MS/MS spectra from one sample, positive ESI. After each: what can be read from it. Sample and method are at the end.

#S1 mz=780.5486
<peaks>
86.0964(7) "C5H12N+"
146.9813(67) "C2H5NaO4P+"
184.0735(62)
245.2285(4)
263.2355(7)
337.1657(16)
337.2763(14) "C24H35N+•"
339.1655(4)
341.3056(7) "C21H41O3+"
575.5021(23)
576.5071(11)
597.4881(43) "C39H65O4+"
598.4914(26) "C33H70NNaO4P+"
599.5037(100) "C39H67O4+"
600.5116(14)
721.4801(52) "C39H71NaO8P+ (loss of C3H9N)"
722.4806(15)
723.4820(7)
777.5468(4)
778.5429(11)
779.0411(12)
780.5515(70) "precursor"
</peaks>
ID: C42H80NNaO8P+ fits the precursor and fragments; [M+Na]+ of C42H80NO8P. Structure not assigned. Elutes at 666 s.

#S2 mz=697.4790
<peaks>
95.0859(4) "C7H11+"
109.1008(4)
120.9641(2)
123.1160(5) "C9H15+"
137.1317(4)
147.1166(3)
155.0101(4) "C3H8O5P+"
161.1319(2)
163.1479(2)
245.2250(4)
263.2370(17) "C18H31O+"
264.2413(4)
337.2737(21) "C21H37O3+"
338.2771(5)
575.5033(12) "C37H67O4+"
576.5109(4)
597.4865(13) "C39H65O4+ (loss of H5O4P)"
598.4891(5)
599.5026(100) "C39H67O4+ (loss of H3PO4)"
600.5074(42)
601.5112(10)
695.4633(8)
</peaks>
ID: C39H70O8P+; most likely C39H69O8P as [M+H]+. No structure assigned. Likely class: Glycerophospholipids. Confidence 0.97. Elutes at 786 s.

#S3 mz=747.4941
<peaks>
148.9973(100) "C2H7NaO4P+"
150.0005(3)
167.0060(4)
184.0726(24) "C9H12O4+•"
263.2366(5) "C18H31O+"
313.2769(4)
467.2559(14) "C25H40O6P+"
468.2673(3)
485.2661(3)
573.4883(4)
575.5005(3)
599.5086(28)
600.5104(11)
601.5172(7)
602.5137(3)
621.4860(64)
622.4902(44)
623.4927(13)
624.4851(3)
639.5042(4)
744.5500(4)
747.4908(97) "precursor"
</peaks>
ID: C41H73NaO8P+; most likely C41H73O8P as [M+Na]+. No structure assigned. Confidence 0.97. Elutes at 657 s.
Possible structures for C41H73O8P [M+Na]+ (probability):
CCCCCC=CCC=CCCCCCCCC(=O)OCC(COP(=O)(O)OCC)OC(=O)CCCCCCCC=CCC=CCCCCC 0.30
CCCC=CCC=CCCCCCCCC(=O)OCC(COP(=O)(O)OCC)OC(=O)CCCCCCCCCC=CCC=CCCCCC 0.07
CCCCC=CCC=CCCCCCCCC(=O)OCC(COP(=O)(O)OCC)OC(=O)CCCCCCCC=CCC=CCCCCCC 0.03
not listed 0.60

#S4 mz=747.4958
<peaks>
95.0824(3)
109.1009(4) "C8H13+"
137.1316(4) "C10H17+"
148.9978(97) "C2H7NaO4P+"
167.0089(4)
263.2371(4)
467.2524(16) "C23H41NaO6P+"
468.2581(4)
485.2612(3)
575.5162(3)
599.5020(31)
600.5073(15)
601.5172(4)
621.3799(3)
621.4857(89)
622.4882(34)
623.4892(8)
639.5037(6)
640.4962(5)
676.5945(4)
745.5099(3)
747.4937(100) "precursor"
</peaks>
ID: C41H73NaO8P+; most likely C41H73O8P as [M+Na]+. No structure assigned. Confidence 0.99. Elutes at 730 s.
Possible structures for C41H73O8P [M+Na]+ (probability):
CCCCCC=CCC=CCCCCCCCC(=O)OCC(COP(=O)(O)OCC)OC(=O)CCCCCCCC=CCC=CCCCCC 0.30
CCCC=CCC=CCCCCCCCC(=O)OCC(COP(=O)(O)OCC)OC(=O)CCCCCCCCCC=CCC=CCCCCC 0.07
CCCCC=CCC=CCCCCCCCC(=O)OCC(COP(=O)(O)OCC)OC(=O)CCCCCCCC=CCC=CCCCCCC 0.03
not listed 0.60

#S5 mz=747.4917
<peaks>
95.0834(4)
123.1167(6) "C9H15+"
148.9972(100) "C2H7NaO4P+"
167.0089(13)
263.2377(5) "C18H31O+"
439.2255(6) "C23H36O6P+"
467.2508(13) "C23H41NaO6P+"
468.2567(5)
485.2670(4)
575.5045(4) "C37H67O4+"
599.5012(39)
600.5058(15)
601.5046(5)
621.4840(71)
622.4929(32)
623.4884(4)
639.5017(9)
744.1554(4)
744.4615(6)
744.8337(9)
747.4957(81) "precursor"
</peaks>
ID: C41H73NaO8P+; most likely C41H73O8P as [M+Na]+. No structure assigned. Confidence 0.99. Elutes at 759 s.
Possible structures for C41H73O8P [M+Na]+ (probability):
CCCCCC=CCC=CCCCCCCCC(=O)OCC(COP(=O)(O)OCC)OC(=O)CCCCCCCC=CCC=CCCCCC 0.30
CCCC=CCC=CCCCCCCCC(=O)OCC(COP(=O)(O)OCC)OC(=O)CCCCCCCCCC=CCC=CCCCCC 0.07
CCCCC=CCC=CCCCCCCCC(=O)OCC(COP(=O)(O)OCC)OC(=O)CCCCCCCC=CCC=CCCCCCC 0.03
not listed 0.60

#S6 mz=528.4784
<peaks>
341.3151(4)
483.4808(5)
498.4318(7) "C33H56NO2+ (loss of C2H6)"
510.4667(100) "C35H60NO+ (loss of H2O)"
511.4711(29)
512.4770(6)
528.4795(4) "precursor"
</peaks>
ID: Ion formula probably C35H62NO2+. Confidence 0.51. Elutes at 686 s.

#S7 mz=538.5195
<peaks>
121.1000(7)
123.1187(5)
133.1031(8)
145.0990(4)
147.1176(5) "C11H15+"
256.2622(29) "C16H34NO+"
257.2660(6)
264.2693(78) "C18H34N+"
265.2713(19)
280.2647(13)
282.2792(100) "C18H36NO+"
283.2813(19)
284.2946(11) "C18H38NO+"
298.2713(19)
299.3024(7)
300.2890(26) "C18H38NO2+"
502.4985(6) "C34H64NO+ (loss of 2 H2O)"
520.5087(43) "C34H66NO2+ (loss of H2O)"
521.5079(19)
522.5126(5)
536.6139(23)
538.5204(21) "precursor"
</peaks>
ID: Head-group and chain ions give ceramide: Cer 18:1;O2/16:0, C34H67NO3, [M+H]+. Elutes at 655 s.

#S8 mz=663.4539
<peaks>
383.1393(6) "C22H24O4P+"
439.2026(29) "C26H32O4P+"
440.2071(8)
495.2660(100) "C30H40O4P+"
496.2693(33)
497.2729(5)
551.3285(78) "C34H48O4P+"
552.3322(31)
553.3361(6)
607.3915(53) "C38H56O4P+ (loss of C4H8)"
608.3938(21)
609.3978(4)
663.4548(22) "precursor"
</peaks>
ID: Neutral formula C42H63O4P ([M+H]+); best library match Tris(2,4-di-tert-butylphenyl)phosphate, SMILES CC(C)(C)c1ccc(OP(=O)(Oc2ccc(C(C)(C)C)cc2C(C)(C)C)Oc2ccc(C(C)(C)C)cc2C(C)(C)C)c(C(C)(C)C)c1. Elutes at 706 s.

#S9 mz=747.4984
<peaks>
123.1169(9) "C9H15+"
148.9971(100) "C2H7NaO4P+"
167.0074(13) "C2H9NaO5P+"
263.2383(7)
467.2539(21)
468.2542(8)
575.5053(14) "C37H67O4+"
599.5038(32) "C39H67O4+"
600.5037(17)
601.5078(8)
621.4855(87)
622.4868(44)
623.4928(10)
639.5028(7)
745.4947(4)
747.4938(98) "precursor"
</peaks>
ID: C41H73NaO8P+; most likely C41H73O8P as [M+Na]+. No structure assigned. Confidence 0.99. Elutes at 728 s.
Possible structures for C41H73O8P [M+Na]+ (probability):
CCCCCC=CCC=CCCCCCCCC(=O)OCC(COP(=O)(O)OCC)OC(=O)CCCCCCCC=CCC=CCCCCC 0.30
CCCC=CCC=CCCCCCCCC(=O)OCC(COP(=O)(O)OCC)OC(=O)CCCCCCCCCC=CCC=CCCCCC 0.07
CCCCC=CCC=CCCCCCCCC(=O)OCC(COP(=O)(O)OCC)OC(=O)CCCCCCCC=CCC=CCCCCCC 0.03
not listed 0.60

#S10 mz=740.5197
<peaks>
95.0859(3)
109.1008(3)
133.1018(2)
135.1144(2)
184.0733(5)
245.2267(5) "C18H29+"
263.2375(10) "C18H31O+"
264.2401(2)
306.2792(5) "C20H36NO+"
337.2741(9) "C21H37O3+"
363.1734(4)
419.2371(4)
475.2920(2)
599.5031(100) "C39H67O4+"
600.5066(46)
601.5110(7)
</peaks>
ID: Fragments are those of a phosphatidylethanolamine. Mass fits PE 36:4, C41H74NO8P, as [M+H]+. Elutes at 655 s.

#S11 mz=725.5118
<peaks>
95.0857(7) "C7H11+"
119.0846(2)
123.1179(2)
133.1034(3)
147.1181(4)
149.1311(3)
161.1333(3)
183.0425(8) "C5H12O5P+"
245.2248(3)
263.2368(10) "C18H31O+"
319.2639(2)
337.2755(15)
338.2794(4)
599.5027(100) "C39H67O4+"
600.5065(46)
601.5149(5)
602.5115(3)
623.3794(2)
</peaks>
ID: Lipid PA 38:4 (C41H73O8P, [M+H]+); chains and positions are not fixed. Another ion of the same compound would help confirm this. Confidence 0.92. Elutes at 694 s.

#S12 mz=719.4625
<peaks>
95.0869(5)
109.1005(4) "C8H13+"
120.9658(19)
123.1176(6) "C9H15+"
133.1005(2)
137.1311(4)
263.2373(10) "C18H31O+"
337.2725(2)
439.2207(8) "C21H37NaO6P+"
457.2325(5)
461.2090(2)
599.5029(76) "C37H68NaO4+"
600.5083(36)
601.5067(7)
619.4651(3)
621.4841(100) "C39H66NaO4+ (loss of H3PO4)"
622.4874(45)
623.4922(9)
624.5024(2)
639.5004(2)
717.4447(10)
719.4596(52) "precursor"
</peaks>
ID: C39H69NaO8P+; most likely C39H69O8P as [M+Na]+. No structure assigned. Confidence 0.98. Elutes at 778 s.

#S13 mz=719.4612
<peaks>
95.0855(7) "C7H11+"
97.1022(3)
107.0873(4)
120.9651(26)
123.1160(4) "C9H15+"
135.1172(4)
263.2384(8)
439.2226(8)
457.2328(8)
597.4799(12)
598.4856(5)
599.5023(71) "C37H68NaO4+"
600.5091(33)
601.5116(9)
602.5085(4)
619.4642(19)
620.4695(7)
621.4839(100) "C39H66NaO4+ (loss of H3PO4)"
622.4901(45)
623.4937(12)
717.4440(15)
719.4598(51) "precursor"
</peaks>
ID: C39H69NaO8P+; most likely C39H69O8P as [M+Na]+. No structure assigned. Confidence 0.96. Elutes at 722 s.

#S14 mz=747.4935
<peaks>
95.0854(4)
123.1159(2)
148.9977(100) "C2H7NaO4P+"
167.0072(10) "C2H9NaO5P+"
184.0732(16) "C9H12O4+•"
245.2241(3)
263.2344(3)
337.2762(4)
439.2234(3)
467.2531(15)
468.2592(3)
485.2661(4)
573.4838(3)
599.5042(33) "C39H67O4+"
600.5063(15)
601.5139(4) "C37H70NaO4+"
621.4843(80)
622.4891(35)
623.4895(7)
639.5023(4)
745.5464(2)
747.4927(90) "precursor"
</peaks>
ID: C41H73NaO8P+; most likely C41H73O8P as [M+Na]+. No structure assigned. Confidence 0.98. Elutes at 658 s.
Possible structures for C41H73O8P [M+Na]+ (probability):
CCCCCC=CCC=CCCCCCCCC(=O)OCC(COP(=O)(O)OCC)OC(=O)CCCCCCCC=CCC=CCCCCC 0.30
CCCC=CCC=CCCCCCCCC(=O)OCC(COP(=O)(O)OCC)OC(=O)CCCCCCCCCC=CCC=CCCCCC 0.07
CCCCC=CCC=CCCCCCCCC(=O)OCC(COP(=O)(O)OCC)OC(=O)CCCCCCCC=CCC=CCCCCCC 0.03
not listed 0.60

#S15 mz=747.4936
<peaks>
81.0699(3)
95.0859(2)
148.9977(99) "C2H7NaO4P+"
150.0004(3)
167.0099(7)
184.0750(6)
263.2372(5) "C18H31O+"
467.2525(14) "C23H41NaO6P+"
468.2604(4)
485.2631(4)
599.5038(30) "C39H67O4+"
600.5068(13)
601.5100(7)
621.4844(75)
622.4894(34)
623.4954(7)
639.4954(4)
747.4925(100) "precursor"
</peaks>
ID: C41H73NaO8P+; most likely C41H73O8P as [M+Na]+. No structure assigned. Confidence 0.99. Elutes at 665 s.
Possible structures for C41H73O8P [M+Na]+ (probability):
CCCCCC=CCC=CCCCCCCCC(=O)OCC(COP(=O)(O)OCC)OC(=O)CCCCCCCC=CCC=CCCCCC 0.30
CCCC=CCC=CCCCCCCCC(=O)OCC(COP(=O)(O)OCC)OC(=O)CCCCCCCCCC=CCC=CCCCCC 0.07
CCCCC=CCC=CCCCCCCCC(=O)OCC(COP(=O)(O)OCC)OC(=O)CCCCCCCC=CCC=CCCCCCC 0.03
not listed 0.60

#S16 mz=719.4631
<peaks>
81.0692(12) "C6H9+"
120.9666(27)
245.2369(7)
263.2333(11) "C16H32NaO+"
337.2740(6) "C21H37O3+"
439.2273(9)
457.2373(8)
573.4877(6) "C37H65O4+"
595.4728(7)
597.4901(23)
598.4957(16)
599.5047(50)
600.5062(36)
601.5057(10)
619.4662(29)
620.4648(6)
621.4850(100) "C39H66NaO4+ (loss of H3PO4)"
622.4909(41)
623.4937(12)
624.4936(7)
717.4456(26)
719.4630(49) "precursor"
</peaks>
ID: C39H69NaO8P+; most likely C39H69O8P as [M+Na]+. No structure assigned. Confidence 0.95. Elutes at 720 s.

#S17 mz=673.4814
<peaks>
95.0861(4) "C7H11+"
97.1006(2)
109.1018(6) "C8H13+"
121.1006(2)
123.1167(5) "C9H15+"
137.1331(3)
147.1156(2)
155.0106(7) "C3H8O5P+"
239.2355(5) "C16H31O+"
240.2384(2)
245.2260(4)
263.2356(8) "C18H31O+"
264.2413(3)
313.2736(10) "C19H37O3+"
314.2777(3)
337.2710(4)
575.5040(100) "C37H67O4+ (loss of H3PO4)"
576.5076(36)
577.5119(6)
</peaks>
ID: C37H70O8P+; most likely C37H69O8P as [M+H]+. No structure assigned. Confidence 0.98. Elutes at 653 s.

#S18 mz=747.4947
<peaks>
81.0714(4)
148.9976(100) "C2H7NaO4P+"
149.9998(4)
167.0099(5)
263.2359(7) "C18H31O+"
467.2531(19)
485.2608(7)
575.5023(25)
576.5142(5)
599.5063(26)
600.5053(13)
601.5148(8) "C37H70NaO4+"
621.4854(69)
622.4916(37)
623.4877(8)
639.4989(8) "C41H67O5+"
747.4946(81) "precursor"
</peaks>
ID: C41H73NaO8P+; most likely C41H73O8P as [M+Na]+. No structure assigned. Confidence 0.98. Elutes at 696 s.
Possible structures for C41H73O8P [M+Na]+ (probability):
CCCCCC=CCC=CCCCCCCCC(=O)OCC(COP(=O)(O)OCC)OC(=O)CCCCCCCC=CCC=CCCCCC 0.30
CCCC=CCC=CCCCCCCCC(=O)OCC(COP(=O)(O)OCC)OC(=O)CCCCCCCCCC=CCC=CCCCCC 0.07
CCCCC=CCC=CCCCCCCCC(=O)OCC(COP(=O)(O)OCC)OC(=O)CCCCCCCC=CCC=CCCCCCC 0.03
not listed 0.60

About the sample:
Source given for the study: food metagenome
Mass spectrometer: maXis
Run details: extract: ethanol; method: C18 RP-UHPLC, positive mode, maXis Impact; material: Carrot_juice
Dataset: GFOP - Food - Plate8 normalLQ
Accession: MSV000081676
